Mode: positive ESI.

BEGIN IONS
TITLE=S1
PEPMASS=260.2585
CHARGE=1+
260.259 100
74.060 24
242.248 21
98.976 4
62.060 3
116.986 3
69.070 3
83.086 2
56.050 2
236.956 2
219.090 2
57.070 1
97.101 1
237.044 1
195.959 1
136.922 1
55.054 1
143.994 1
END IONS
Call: Likely formula C15H33NO2 ([M+H]+, ion C15H34NO2+).
Fragment ions: 260.259: C15H34NO2+ (precursor); 242.248: C15H32NO+ loss of H2O; 97.101: C7H13+; 83.086: C6H11+; 74.060: C3H8NO+; 69.070: C5H9+; 62.060: C2H8NO+; 57.070: C4H9+; 56.050: C3H6N+; 55.054: C4H7+
Candidates for C15H33NO2 [M+H]+, with the chance of each: 1-(2-hydroxyethylamino)tridecan-2-ol, CCCCCCCCCCCC(O)CNCCO 34%; not listed 66%

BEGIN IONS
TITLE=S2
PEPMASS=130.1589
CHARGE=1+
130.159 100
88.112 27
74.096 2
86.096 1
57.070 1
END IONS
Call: The ion is C8H20N+. Likely class: Organonitrogen compounds.
Fragment ions: 130.159: C8H20N+ (precursor); 88.112: C5H14N+ loss of C3H6; 74.096: C4H12N+ loss of C4H8

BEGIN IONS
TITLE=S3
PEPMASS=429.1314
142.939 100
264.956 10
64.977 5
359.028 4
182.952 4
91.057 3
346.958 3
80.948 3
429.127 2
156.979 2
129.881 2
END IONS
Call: No annotation.

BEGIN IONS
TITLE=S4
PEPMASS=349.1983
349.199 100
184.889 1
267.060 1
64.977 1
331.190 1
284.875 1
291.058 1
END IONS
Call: No confident match or formula.

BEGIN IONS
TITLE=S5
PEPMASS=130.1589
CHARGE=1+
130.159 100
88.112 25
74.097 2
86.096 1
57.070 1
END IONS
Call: The ion is C8H20N+. Likely class: Organonitrogen compounds.
Fragment ions: 130.159: C8H20N+ (precursor); 88.112: C5H14N+ loss of C3H6; 74.097: C4H12N+ loss of C4H8

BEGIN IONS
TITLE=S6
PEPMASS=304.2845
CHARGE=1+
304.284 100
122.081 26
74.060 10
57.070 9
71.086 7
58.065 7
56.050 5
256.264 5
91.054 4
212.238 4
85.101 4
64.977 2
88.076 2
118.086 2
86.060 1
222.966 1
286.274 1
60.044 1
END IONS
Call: The ion is C17H38NO3+.
Fragment ions: 304.284: C17H38NO3+ (precursor); 256.264: C16H34NO+ loss of CH4O2; 212.238: C14H30N+ loss of C3H8O3; 122.081: C4H12NO3+; 118.086: C5H12NO2+; 91.054: C7H7+; 88.076: C4H10NO+; 86.060: C4H8NO+; 85.101: C6H13+; 74.060: C3H8NO+; 71.086: C5H11+; 58.065: C3H8N+; 57.070: C4H9+; 56.050: C3H6N+

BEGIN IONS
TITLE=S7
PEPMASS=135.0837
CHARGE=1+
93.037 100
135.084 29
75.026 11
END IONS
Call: The ion is C6H15OS+.
Fragment ions: 135.084: C6H15OS+ (precursor); 93.037: C3H9OS+ loss of C3H6; 75.026: C3H7S+ loss of C3H8O

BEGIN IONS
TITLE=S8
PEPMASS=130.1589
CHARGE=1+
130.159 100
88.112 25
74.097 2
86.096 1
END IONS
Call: The ion is C8H20N+. Likely class: Organonitrogen compounds.
Fragment ions: 130.159: C8H20N+ (precursor); 88.112: C5H14N+ loss of C3H6; 74.097: C4H12N+ loss of C4H8

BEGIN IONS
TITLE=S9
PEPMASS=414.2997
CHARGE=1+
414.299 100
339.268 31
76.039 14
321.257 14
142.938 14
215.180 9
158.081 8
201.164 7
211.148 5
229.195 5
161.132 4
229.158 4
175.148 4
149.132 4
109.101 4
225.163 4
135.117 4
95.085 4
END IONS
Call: The ion is C26H40NO3+. Likely class: Steroids and steroid derivatives.
Fragment ions: 414.299: C26H40NO3+ (precursor); 339.268: C24H35O+ loss of C2H5NO2; 321.257: C24H33+ loss of C2H7NO3; 229.195: C17H25+; 229.158: C16H21O+; 225.163: C17H21+; 215.180: C16H23+; 211.148: C16H19+; 201.164: C15H21+; 175.148: C13H19+; 161.132: C12H17+; 158.081: C7H12NO3+; 149.132: C11H17+; 135.117: C10H15+; 109.101: C8H13+; 95.085: C7H11+; 76.039: C2H6NO2+

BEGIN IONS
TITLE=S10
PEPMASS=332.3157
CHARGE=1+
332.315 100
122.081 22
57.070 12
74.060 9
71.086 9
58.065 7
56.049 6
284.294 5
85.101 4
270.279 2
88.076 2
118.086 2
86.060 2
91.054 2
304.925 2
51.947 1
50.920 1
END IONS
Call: The ion is C19H42NO3+. Likely class: Organonitrogen compounds.
Fragment ions: 332.315: C19H42NO3+ (precursor); 284.294: C18H38NO+ loss of CH4O2; 270.279: C17H36NO+ loss of C2H6O2; 122.081: C4H12NO3+; 118.086: C5H12NO2+; 91.054: C7H7+; 88.076: C4H10NO+; 86.060: C4H8NO+; 85.101: C6H13+; 74.060: C3H8NO+; 71.086: C5H11+; 58.065: C3H8N+; 57.070: C4H9+; 56.049: C3H6N+

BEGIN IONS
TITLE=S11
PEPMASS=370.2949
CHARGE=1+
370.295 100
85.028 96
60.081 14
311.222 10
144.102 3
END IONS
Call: [M+H]+ of CAR 14:1, C21H39NO4 (rule-based lipid annotation).
Fragment ions: 370.295: C21H40NO4+ (precursor); 311.222: C18H31O4+ loss of C3H9N; 85.028: C4H5O2+; 60.081: C3H10N+

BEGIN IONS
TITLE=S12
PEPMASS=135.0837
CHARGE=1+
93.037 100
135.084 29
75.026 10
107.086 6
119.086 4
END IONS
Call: Likely formula C6H14OS ([M+H]+, ion C6H15OS+).
Fragment ions: 135.084: C6H15OS+ (precursor); 93.037: C3H9OS+ loss of C3H6; 75.026: C3H7S+ loss of C3H8O

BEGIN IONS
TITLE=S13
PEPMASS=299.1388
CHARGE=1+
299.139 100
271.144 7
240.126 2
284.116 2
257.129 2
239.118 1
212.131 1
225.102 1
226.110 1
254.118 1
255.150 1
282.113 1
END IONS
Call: The ion is best explained as C17H19N2O3+.
Fragment ions: 299.139: C17H19N2O3+ (precursor); 284.116: C16H16N2O3+•; 282.113: C17H16NO3+ loss of NH3; 271.144: C16H19N2O2+ loss of CO; 257.129: C15H17N2O2+ loss of C2H2O; 255.150: C16H19N2O+ loss of CO2; 254.118: C16H16NO2+ loss of CH3NO; 240.126: C15H16N2O+•; 239.118: C15H15N2O+ loss of C2H4O2; 226.110: C14H14N2O+•; 225.102: C14H13N2O+ loss of C3H6O2; 212.131: C14H16N2+•

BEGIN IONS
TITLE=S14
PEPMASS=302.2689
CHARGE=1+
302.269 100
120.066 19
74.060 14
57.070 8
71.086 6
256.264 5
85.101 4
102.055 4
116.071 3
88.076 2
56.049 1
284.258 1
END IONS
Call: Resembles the [M+H]+ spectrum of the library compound (CCCCCCCCC(C)NC(C(=O)O)C(C)O, m/z 260.2220); the precursor differs by +C3H6. Formula C17H35NO3, [M+H]+. The link is tentative.
Fragment ions: 302.269: C17H36NO3+ (precursor); 284.258: C17H34NO2+ loss of H2O; 256.264: C16H34NO+ loss of CH2O2; 120.066: C4H10NO3+; 102.055: C4H8NO2+; 85.101: C6H13+; 74.060: C3H8NO+; 71.086: C5H11+; 57.070: C4H9+; 56.049: C3H6N+

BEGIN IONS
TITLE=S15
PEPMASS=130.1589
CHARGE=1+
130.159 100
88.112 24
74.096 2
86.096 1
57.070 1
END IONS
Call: The ion is C8H20N+. Likely class: Organonitrogen compounds.
Fragment ions: 130.159: C8H20N+ (precursor); 88.112: C5H14N+ loss of C3H6; 74.096: C4H12N+ loss of C4H8

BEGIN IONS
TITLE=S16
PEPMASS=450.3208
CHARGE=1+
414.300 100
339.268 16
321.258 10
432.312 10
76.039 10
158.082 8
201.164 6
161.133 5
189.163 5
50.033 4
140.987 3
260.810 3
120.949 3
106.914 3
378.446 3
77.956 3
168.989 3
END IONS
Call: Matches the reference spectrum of Glycoursodeoxycholic acid. Formula C26H43NO5, ion [M+H]+, structure C12(C)CCC(O)CC1CC(O)C1C2CCC2(C)C(C(C)CCC(=O)NCC(=O)O)CCC12. Alternative with the same formula: glycodeoxycholic acid (CC(CCC(=O)NCC(=O)O)C1CCC2C3CCC4CC(O)CCC4(C)C3CC(O)C12C). Class: Steroids and steroid derivatives.
Fragment ions: 432.312: C26H42NO4+ loss of H2O; 414.300: C26H40NO3+ loss of 2 H2O; 339.268: C24H35O+; 321.258: C24H33+; 201.164: C15H21+; 189.163: C14H21+; 161.133: C12H17+; 158.082: C7H12NO3+; 76.039: C2H6NO2+

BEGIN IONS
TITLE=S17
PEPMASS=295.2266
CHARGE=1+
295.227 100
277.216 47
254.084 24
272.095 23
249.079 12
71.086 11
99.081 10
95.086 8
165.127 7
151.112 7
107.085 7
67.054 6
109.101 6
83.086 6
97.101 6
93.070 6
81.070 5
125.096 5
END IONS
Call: The ion is C18H31O3+.
Fragment ions: 295.227: C18H31O3+ (precursor); 277.216: C18H29O2+ loss of H2O; 165.127: C11H17O+; 151.112: C10H15O+; 125.096: C8H13O+; 109.101: C8H13+; 107.085: C8H11+; 99.081: C6H11O+; 97.101: C7H13+; 95.086: C7H11+; 93.070: C7H9+; 83.086: C6H11+; 81.070: C6H9+; 71.086: C5H11+; 67.054: C5H7+

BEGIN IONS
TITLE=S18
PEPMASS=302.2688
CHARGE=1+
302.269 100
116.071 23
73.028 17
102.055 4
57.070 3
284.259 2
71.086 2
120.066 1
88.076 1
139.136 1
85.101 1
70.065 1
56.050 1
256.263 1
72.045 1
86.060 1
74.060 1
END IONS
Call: Likely formula C17H35NO3 ([M+H]+, ion C17H36NO3+).
Fragment ions: 302.269: C17H36NO3+ (precursor); 284.259: C17H34NO2+ loss of H2O; 120.066: C4H10NO3+; 116.071: C5H10NO2+; 102.055: C4H8NO2+; 88.076: C4H10NO+; 85.101: C6H13+; 73.028: C3H5O2+; 71.086: C5H11+; 57.070: C4H9+

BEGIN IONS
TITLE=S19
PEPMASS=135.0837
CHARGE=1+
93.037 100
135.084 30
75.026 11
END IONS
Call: The ion is C6H15OS+.
Fragment ions: 135.084: C6H15OS+ (precursor); 93.037: C3H9OS+ loss of C3H6; 75.026: C3H7S+ loss of C3H8O

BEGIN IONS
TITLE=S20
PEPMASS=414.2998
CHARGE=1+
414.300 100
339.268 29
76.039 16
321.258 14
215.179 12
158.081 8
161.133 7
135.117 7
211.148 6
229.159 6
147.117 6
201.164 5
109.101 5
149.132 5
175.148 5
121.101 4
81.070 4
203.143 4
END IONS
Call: The ion is C26H40NO3+. Likely class: Steroids and steroid derivatives.
Fragment ions: 414.300: C26H40NO3+ (precursor); 339.268: C24H35O+ loss of C2H5NO2; 321.258: C24H33+ loss of C2H7NO3; 229.159: C16H21O+; 215.179: C16H23+; 211.148: C16H19+; 203.143: C14H19O+; 201.164: C15H21+; 175.148: C13H19+; 161.133: C12H17+; 158.081: C7H12NO3+; 149.132: C11H17+; 147.117: C11H15+; 135.117: C10H15+; 121.101: C9H13+; 109.101: C8H13+; 81.070: C6H9+; 76.039: C2H6NO2+

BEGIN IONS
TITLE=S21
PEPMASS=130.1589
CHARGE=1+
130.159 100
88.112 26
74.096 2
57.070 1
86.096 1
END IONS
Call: The ion is C8H20N+. Likely class: Organonitrogen compounds. Possibly formed in the source.
Fragment ions: 130.159: C8H20N+ (precursor); 88.112: C5H14N+ loss of C3H6; 74.096: C4H12N+ loss of C4H8

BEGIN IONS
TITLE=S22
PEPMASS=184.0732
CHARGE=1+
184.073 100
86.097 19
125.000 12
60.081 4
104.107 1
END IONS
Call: C5H15NO4P, seen as [M]+; assigned to Phosphocholine, C[N+](C)(C)CCOP(=O)([O-])O.
Fragment ions: 184.073: C5H15NO4P+ (precursor); 125.000: C2H6O4P+ loss of C3H9N; 86.097: C5H12N+ loss of H3PO4; 60.081: C3H10N+ protonated trimethylamine
Candidates for C5H14NO4P [M]+, with the chance of each: Phosphocholine, C[N+](C)(C)CCOP(=O)([O-])O 96%; not listed 4%

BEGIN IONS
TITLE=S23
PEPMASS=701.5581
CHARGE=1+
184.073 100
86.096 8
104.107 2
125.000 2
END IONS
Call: SM 34:2;O2, C39H77N2O6P, [M+H]+; sphingomyelin by its class-specific fragments.
Fragment ions: 184.073: C5H15NO4P+; 86.096: C5H12N+

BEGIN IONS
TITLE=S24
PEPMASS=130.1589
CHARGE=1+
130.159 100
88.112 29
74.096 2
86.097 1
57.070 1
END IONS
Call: The ion is C8H20N+. Likely class: Organonitrogen compounds.
Fragment ions: 130.159: C8H20N+ (precursor); 88.112: C5H14N+ loss of C3H6; 74.096: C4H12N+ loss of C4H8

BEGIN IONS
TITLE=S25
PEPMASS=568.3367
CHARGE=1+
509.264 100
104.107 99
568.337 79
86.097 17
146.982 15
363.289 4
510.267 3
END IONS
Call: Likely formula C28H52NO7P ([M+Na]+, ion C28H52NNaO7P+). Likely class: Glycerophospholipids.
Fragment ions: 568.337: C28H52NNaO7P+ (precursor); 509.264: C25H43NaO7P+ loss of C3H9N; 363.289: C23H39O3+; 146.982: C2H5NaO4P+; 104.107: C5H14NO+; 86.097: C5H12N+

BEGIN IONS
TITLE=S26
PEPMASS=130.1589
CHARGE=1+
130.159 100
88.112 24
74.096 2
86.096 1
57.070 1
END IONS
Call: The ion is C8H20N+. Likely class: Organonitrogen compounds.
Fragment ions: 130.159: C8H20N+ (precursor); 88.112: C5H14N+ loss of C3H6; 74.096: C4H12N+ loss of C4H8

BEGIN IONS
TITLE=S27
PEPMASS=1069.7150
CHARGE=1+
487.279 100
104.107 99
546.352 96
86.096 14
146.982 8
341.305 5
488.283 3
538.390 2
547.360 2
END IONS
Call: The ion is C52H108N2NaO14P2+. Likely class: Glycerophospholipids.
Fragment ions: 146.982: C2H5NaO4P+; 104.107: C5H14NO+; 86.096: C5H12N+

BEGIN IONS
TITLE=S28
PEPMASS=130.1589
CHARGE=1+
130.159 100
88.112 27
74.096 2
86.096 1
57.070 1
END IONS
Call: The ion is C8H20N+. Likely class: Organonitrogen compounds.
Fragment ions: 130.159: C8H20N+ (precursor); 88.112: C5H14N+ loss of C3H6; 74.096: C4H12N+ loss of C4H8

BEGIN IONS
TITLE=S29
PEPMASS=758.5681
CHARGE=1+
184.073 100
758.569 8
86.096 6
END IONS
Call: [M+H]+ of PC 34:2, C42H80NO8P.
Fragment ions: 758.569: C42H81NO8P+ (precursor); 184.073: C5H15NO4P+; 86.096: C5H12N+
